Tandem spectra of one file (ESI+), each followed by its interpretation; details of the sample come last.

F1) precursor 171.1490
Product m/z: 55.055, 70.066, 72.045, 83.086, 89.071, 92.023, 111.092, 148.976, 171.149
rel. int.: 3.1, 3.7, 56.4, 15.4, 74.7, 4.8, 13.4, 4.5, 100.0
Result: Ion C9H19N2O+, likely [M+H]+ of C9H18N2O; structure open. RT = 10.3 min.
Ranked candidates for C9H18N2O [M+H]+: 3-Cyclohexyl-1,1-dimethylurea, CN(C)C(=O)NC1CCCCC1 28%; not listed 72%
Fragment ions: 55.055 C4H7+; 70.066 C4H8N+; 72.045 C3H6NO+; 83.086 C6H11+; 89.071 C3H9N2O+; 111.092 C6H11N2+; 171.149 C9H19N2O+ precursor

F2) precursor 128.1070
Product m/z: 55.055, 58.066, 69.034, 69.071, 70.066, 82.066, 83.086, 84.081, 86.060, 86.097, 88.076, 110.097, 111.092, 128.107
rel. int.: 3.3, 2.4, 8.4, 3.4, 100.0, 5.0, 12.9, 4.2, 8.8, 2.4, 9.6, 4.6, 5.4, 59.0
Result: The ion is C7H14NO+. RT = 10.4 min.
Fragment ions: 69.034 C4H5O+; 70.066 C4H8N+; 82.066 C5H8N+; 83.086 C6H11+; 84.081 C5H10N+; 86.060 C4H8NO+; 88.076 C4H10NO+; 110.097 C7H12N+; 128.107 C7H14NO+ precursor

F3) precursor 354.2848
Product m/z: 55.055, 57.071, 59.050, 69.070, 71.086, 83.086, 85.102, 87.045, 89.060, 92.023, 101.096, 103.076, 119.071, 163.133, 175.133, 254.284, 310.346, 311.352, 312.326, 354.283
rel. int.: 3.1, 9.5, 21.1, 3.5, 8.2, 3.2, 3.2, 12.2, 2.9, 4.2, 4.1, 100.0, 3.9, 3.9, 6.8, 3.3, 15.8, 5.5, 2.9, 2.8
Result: Ion C17H40NO6+, likely [M+NH4]+ of C17H36O6; structure open. RT = 10.6 min.
Ranked candidates for C17H36O6 [M+NH4]+: CCCCOCCOCCOCOCCOCCOCCCC 41%; not listed 59%
Fragment ions: 57.071 C4H9+; 59.050 C3H7O+; 71.086 C5H11+; 87.045 C4H7O2+; 101.096 C6H13O+; 103.076 C5H11O2+; 175.133 C9H19O3+; 354.283 C17H40NO6+ precursor

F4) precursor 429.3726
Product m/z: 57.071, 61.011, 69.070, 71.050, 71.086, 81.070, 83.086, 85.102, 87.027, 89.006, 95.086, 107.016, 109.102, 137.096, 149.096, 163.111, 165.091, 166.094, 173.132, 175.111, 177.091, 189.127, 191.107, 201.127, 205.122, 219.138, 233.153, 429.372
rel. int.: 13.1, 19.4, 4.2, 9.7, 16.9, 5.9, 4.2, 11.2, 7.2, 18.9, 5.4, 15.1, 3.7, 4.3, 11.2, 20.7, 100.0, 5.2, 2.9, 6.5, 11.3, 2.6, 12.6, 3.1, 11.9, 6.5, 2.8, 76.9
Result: The ion is C29H49O2+. Class: Prenol lipids. RT = 10.6 min.
Ranked candidates: Cc1c(C)c2c(c(C)c1O)C=CC(C)(CCCC(C)CCCC(C)CCCC(C)C)O2 as [M+H]+ 12%; Tocopherylquinone, CC1=C(C)C(=O)C(CCC(C)(O)CCCC(C)CCCC(C)CCCC(C)C)=C(C)C1=O as [M+H-H2O]+ 9%; Cc1c(C)c2c(c(C)c1O)CCC(C)(CCCC(C)CCCC(C)CCCC(C)(C)O)O2 as [M+H-H2O]+ 4%; 13-hydroxy-alpha-tocopherol, Cc1c(C)c2c(c(C)c1O)CCC(C)(CCCC(C)CCCC(C)CCCC(C)CO)O2 as [M+H-H2O]+ 3%; not listed 72%
Fragment ions: 57.071 C4H9+; 69.070 C5H9+; 71.050 C4H7O+; 71.086 C5H11+; 81.070 C6H9+; 83.086 C6H11+; 85.102 C6H13+; 95.086 C7H11+; 137.096 C9H13O+; 149.096 C10H13O+; 163.111 C11H15O+; 165.091 C10H13O2+; 175.111 C12H15O+; 177.091 C11H13O2+; 191.107 C12H15O2+; 205.122 C13H17O2+; 219.138 C14H19O2+; 429.372 C29H49O2+ precursor

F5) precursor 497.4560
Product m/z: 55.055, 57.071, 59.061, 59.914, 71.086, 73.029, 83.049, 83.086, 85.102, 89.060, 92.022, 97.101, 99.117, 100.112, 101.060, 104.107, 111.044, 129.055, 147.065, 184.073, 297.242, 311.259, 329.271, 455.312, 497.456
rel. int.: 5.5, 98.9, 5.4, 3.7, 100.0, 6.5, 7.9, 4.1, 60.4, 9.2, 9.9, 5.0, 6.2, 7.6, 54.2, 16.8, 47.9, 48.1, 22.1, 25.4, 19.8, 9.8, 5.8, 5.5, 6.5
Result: The ion is C31H61O4+. Class: Fatty Acyls. RT = 10.4 min.
Fragment ions: 55.055 C4H7+; 57.071 C4H9+; 71.086 C5H11+; 73.029 C3H5O2+; 83.049 C5H7O+; 83.086 C6H11+; 85.102 C6H13+; 97.101 C7H13+; 99.117 C7H15+; 101.060 C5H9O2+; 111.044 C6H7O2+; 129.055 C6H9O3+; 147.065 C6H11O4+; 311.259 C19H35O3+; 497.456 C31H61O4+ precursor

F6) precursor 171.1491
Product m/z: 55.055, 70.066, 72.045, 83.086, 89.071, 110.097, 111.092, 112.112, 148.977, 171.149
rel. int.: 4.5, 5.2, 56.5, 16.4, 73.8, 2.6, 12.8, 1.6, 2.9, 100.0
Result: Ion C9H19N2O+, likely [M+H]+ of C9H18N2O; structure open. RT = 10.7 min.
Ranked candidates for C9H18N2O [M+H]+: 3-Cyclohexyl-1,1-dimethylurea, CN(C)C(=O)NC1CCCCC1 28%; not listed 72%
Fragment ions: 55.055 C4H7+; 70.066 C4H8N+; 72.045 C3H6NO+; 83.086 C6H11+; 89.071 C3H9N2O+; 111.092 C6H11N2+; 171.149 C9H19N2O+ precursor

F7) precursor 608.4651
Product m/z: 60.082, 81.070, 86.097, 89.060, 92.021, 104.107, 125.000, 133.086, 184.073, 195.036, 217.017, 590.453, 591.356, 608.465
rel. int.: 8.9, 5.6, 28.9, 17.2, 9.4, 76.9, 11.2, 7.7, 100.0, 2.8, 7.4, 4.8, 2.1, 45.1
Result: LPC 24:0, C32H66NO7P, [M+H]+; lysophosphatidylcholine by its class-specific fragments. RT = 10.6 min.
Fragment ions: 60.082 C3H10N+; 81.070 C6H9+; 86.097 C5H12N+; 104.107 C5H14NO+; 125.000 C2H6O4P+; 184.073 C5H15NO4P+; 608.465 C32H67NO7P+ precursor

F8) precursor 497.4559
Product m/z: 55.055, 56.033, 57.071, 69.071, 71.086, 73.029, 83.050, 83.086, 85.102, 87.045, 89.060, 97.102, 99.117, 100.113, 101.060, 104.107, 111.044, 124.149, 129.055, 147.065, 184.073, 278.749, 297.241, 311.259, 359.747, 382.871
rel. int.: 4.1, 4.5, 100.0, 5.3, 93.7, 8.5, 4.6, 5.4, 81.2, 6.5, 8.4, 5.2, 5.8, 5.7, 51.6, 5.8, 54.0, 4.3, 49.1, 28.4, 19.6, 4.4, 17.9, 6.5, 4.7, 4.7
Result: The ion is C31H61O4+. Class: Fatty Acyls. RT = 10.7 min.
Fragment ions: 55.055 C4H7+; 57.071 C4H9+; 69.071 C5H9+; 71.086 C5H11+; 73.029 C3H5O2+; 83.050 C5H7O+; 83.086 C6H11+; 85.102 C6H13+; 87.045 C4H7O2+; 97.102 C7H13+; 99.117 C7H15+; 101.060 C5H9O2+; 111.044 C6H7O2+; 129.055 C6H9O3+; 147.065 C6H11O4+; 311.259 C19H35O3+

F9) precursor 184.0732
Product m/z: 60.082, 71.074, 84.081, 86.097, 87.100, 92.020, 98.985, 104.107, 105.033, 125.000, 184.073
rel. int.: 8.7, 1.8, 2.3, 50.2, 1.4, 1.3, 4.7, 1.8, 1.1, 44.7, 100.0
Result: The ion is C5H15NO4P+. RT = 10.7 min.
Fragment ions: 60.082 C3H10N+; 84.081 C5H10N+; 86.097 C5H12N+; 98.985 H4O4P+; 125.000 C2H6O4P+; 184.073 C5H15NO4P+ precursor

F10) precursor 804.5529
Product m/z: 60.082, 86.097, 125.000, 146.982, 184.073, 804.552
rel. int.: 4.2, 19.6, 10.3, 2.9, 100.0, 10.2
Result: Ion C46H79NO8P+, likely [M+H]+ of C46H78NO8P; structure open. Class: Glycerophospholipids. RT = 10.7 min.
Fragment ions: 60.082 C3H10N+; 86.097 C5H12N+; 125.000 C2H6O4P+; 184.073 C5H15NO4P+; 804.552 C46H79NO8P+ precursor

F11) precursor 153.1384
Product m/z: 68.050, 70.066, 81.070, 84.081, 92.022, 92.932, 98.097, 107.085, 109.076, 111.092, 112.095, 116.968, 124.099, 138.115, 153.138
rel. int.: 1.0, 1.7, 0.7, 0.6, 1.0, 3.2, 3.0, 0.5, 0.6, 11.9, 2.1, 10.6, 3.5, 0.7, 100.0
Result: The ion is C9H17N2+. RT = 10.3 min.
Fragment ions: 68.050 C4H6N+; 70.066 C4H8N+; 81.070 C6H9+; 84.081 C5H10N+; 98.097 C6H12N+; 107.085 C8H11+; 109.076 C6H9N2+; 111.092 C6H11N2+; 153.138 C9H17N2+ precursor

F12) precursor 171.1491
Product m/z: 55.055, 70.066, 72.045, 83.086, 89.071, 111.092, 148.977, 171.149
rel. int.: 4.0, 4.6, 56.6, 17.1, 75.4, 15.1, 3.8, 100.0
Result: Ion C9H19N2O+, likely [M+H]+ of C9H18N2O; structure open. RT = 10.4 min.
Ranked candidates for C9H18N2O [M+H]+: 3-Cyclohexyl-1,1-dimethylurea, CN(C)C(=O)NC1CCCCC1 28%; not listed 72%
Fragment ions: 55.055 C4H7+; 70.066 C4H8N+; 72.045 C3H6NO+; 83.086 C6H11+; 89.071 C3H9N2O+; 111.092 C6H11N2+; 171.149 C9H19N2O+ precursor

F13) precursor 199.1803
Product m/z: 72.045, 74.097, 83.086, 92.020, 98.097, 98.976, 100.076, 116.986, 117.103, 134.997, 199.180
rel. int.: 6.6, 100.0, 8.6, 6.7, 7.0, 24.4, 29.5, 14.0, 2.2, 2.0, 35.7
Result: Ion C11H23N2O+, likely [M+H]+ of C11H22N2O; structure open. RT = 10.5 min.
Ranked candidates for C11H22N2O [M+H]+: 3-cyclohexyl-1,1-diethylurea, CCN(CC)C(=O)NC1CCCCC1 14%; not listed 86%
Fragment ions: 72.045 C3H6NO+; 74.097 C4H12N+; 83.086 C6H11+; 98.097 C6H12N+; 100.076 C5H10NO+; 199.180 C11H23N2O+ precursor

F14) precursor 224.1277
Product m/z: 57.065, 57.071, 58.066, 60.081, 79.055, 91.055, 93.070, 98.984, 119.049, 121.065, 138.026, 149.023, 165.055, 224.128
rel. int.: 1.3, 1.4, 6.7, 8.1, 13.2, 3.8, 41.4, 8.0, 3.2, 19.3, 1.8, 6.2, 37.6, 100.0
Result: The ion is C12H18NO3+. RT = 10.5 min.
Ranked candidates for C12H18NO3 [M]+: tyrosine betaine, C[N+](C)(C)C(Cc1ccc(O)cc1)C(=O)O 10%; C[N+](C)(C)CC(OC(=O)O)c1ccccc1 (in silico) 5%; not listed 85%
Fragment ions: 58.066 C3H8N+; 60.081 C3H10N+; 79.055 C6H7+; 91.055 C7H7+; 93.070 C7H9+; 119.049 C8H7O+; 121.065 C8H9O+; 165.055 C9H9O3+; 224.128 C12H18NO3+ precursor

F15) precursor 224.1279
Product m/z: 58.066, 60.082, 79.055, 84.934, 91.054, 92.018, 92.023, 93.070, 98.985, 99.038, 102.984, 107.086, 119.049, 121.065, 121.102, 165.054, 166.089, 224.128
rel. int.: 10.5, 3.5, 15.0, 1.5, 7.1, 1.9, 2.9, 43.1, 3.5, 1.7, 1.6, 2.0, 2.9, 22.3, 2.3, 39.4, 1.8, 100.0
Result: The ion is C12H18NO3+. RT = 10.3 min.
Ranked candidates for C12H18NO3 [M]+: tyrosine betaine, C[N+](C)(C)C(Cc1ccc(O)cc1)C(=O)O 10%; C[N+](C)(C)CC(OC(=O)O)c1ccccc1 (in silico) 5%; not listed 85%
Fragment ions: 58.066 C3H8N+; 60.082 C3H10N+; 79.055 C6H7+; 91.054 C7H7+; 93.070 C7H9+; 107.086 C8H11+; 119.049 C8H7O+; 121.065 C8H9O+; 121.102 C9H13+; 165.054 C9H9O3+; 224.128 C12H18NO3+ precursor

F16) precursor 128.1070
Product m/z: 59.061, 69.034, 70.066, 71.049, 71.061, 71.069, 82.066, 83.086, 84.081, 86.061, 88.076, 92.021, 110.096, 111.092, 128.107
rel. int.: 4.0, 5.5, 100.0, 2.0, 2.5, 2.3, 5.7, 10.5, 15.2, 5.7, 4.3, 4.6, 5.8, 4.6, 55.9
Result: The ion is C7H14NO+. RT = 10.6 min.
Fragment ions: 69.034 C4H5O+; 70.066 C4H8N+; 82.066 C5H8N+; 83.086 C6H11+; 84.081 C5H10N+; 86.061 C4H8NO+; 88.076 C4H10NO+; 110.096 C7H12N+; 128.107 C7H14NO+ precursor

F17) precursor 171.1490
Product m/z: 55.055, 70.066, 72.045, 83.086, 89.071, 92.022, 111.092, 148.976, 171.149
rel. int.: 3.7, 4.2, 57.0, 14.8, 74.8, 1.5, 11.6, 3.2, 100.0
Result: Ion C9H19N2O+, likely [M+H]+ of C9H18N2O; structure open. RT = 10.6 min.
Ranked candidates for C9H18N2O [M+H]+: 3-Cyclohexyl-1,1-dimethylurea, CN(C)C(=O)NC1CCCCC1 28%; not listed 72%
Fragment ions: 55.055 C4H7+; 70.066 C4H8N+; 72.045 C3H6NO+; 83.086 C6H11+; 89.071 C3H9N2O+; 111.092 C6H11N2+; 171.149 C9H19N2O+ precursor

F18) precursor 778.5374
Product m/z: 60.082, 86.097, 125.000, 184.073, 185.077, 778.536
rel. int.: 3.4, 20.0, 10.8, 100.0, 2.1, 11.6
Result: phosphatidylcholine; PC 36:6; C44H76NO8P; [M+H]+. RT = 10.4 min.
Fragment ions: 86.097 C5H12N+; 125.000 C2H6O4P+; 184.073 C5H15NO4P+; 778.536 C44H77NO8P+ precursor

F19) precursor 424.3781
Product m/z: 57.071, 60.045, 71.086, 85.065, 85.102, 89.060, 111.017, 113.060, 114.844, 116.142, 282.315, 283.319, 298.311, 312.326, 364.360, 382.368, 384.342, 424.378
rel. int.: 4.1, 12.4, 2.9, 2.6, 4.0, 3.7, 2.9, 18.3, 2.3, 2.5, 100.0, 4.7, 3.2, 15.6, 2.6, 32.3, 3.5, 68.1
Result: Best ion formula, uncertain: C26H50NO3+. RT = 10.3 min.
Fragment ions: 57.071 C4H9+; 60.045 C2H6NO+; 113.060 C6H9O2+; 282.315 C19H40N+; 382.368 C24H48NO2+; 424.378 C26H50NO3+ precursor

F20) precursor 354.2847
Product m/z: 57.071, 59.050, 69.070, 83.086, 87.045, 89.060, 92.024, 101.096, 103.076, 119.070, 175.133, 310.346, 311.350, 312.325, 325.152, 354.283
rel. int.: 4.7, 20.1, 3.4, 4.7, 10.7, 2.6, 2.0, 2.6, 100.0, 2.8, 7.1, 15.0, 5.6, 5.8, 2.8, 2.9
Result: Ion C17H40NO6+, likely [M+NH4]+ of C17H36O6; structure open. Class: Organooxygen compounds. RT = 10.2 min.
Ranked candidates for C17H36O6 [M+NH4]+: CCCCOCCOCCOCOCCOCCOCCCC 41%; not listed 59%
Fragment ions: 57.071 C4H9+; 59.050 C3H7O+; 83.086 C6H11+; 87.045 C4H7O2+; 103.076 C5H11O2+; 175.133 C9H19O3+; 354.283 C17H40NO6+ precursor

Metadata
Organism: Homo sapiens
Instrument: Q-Exactive MS
Study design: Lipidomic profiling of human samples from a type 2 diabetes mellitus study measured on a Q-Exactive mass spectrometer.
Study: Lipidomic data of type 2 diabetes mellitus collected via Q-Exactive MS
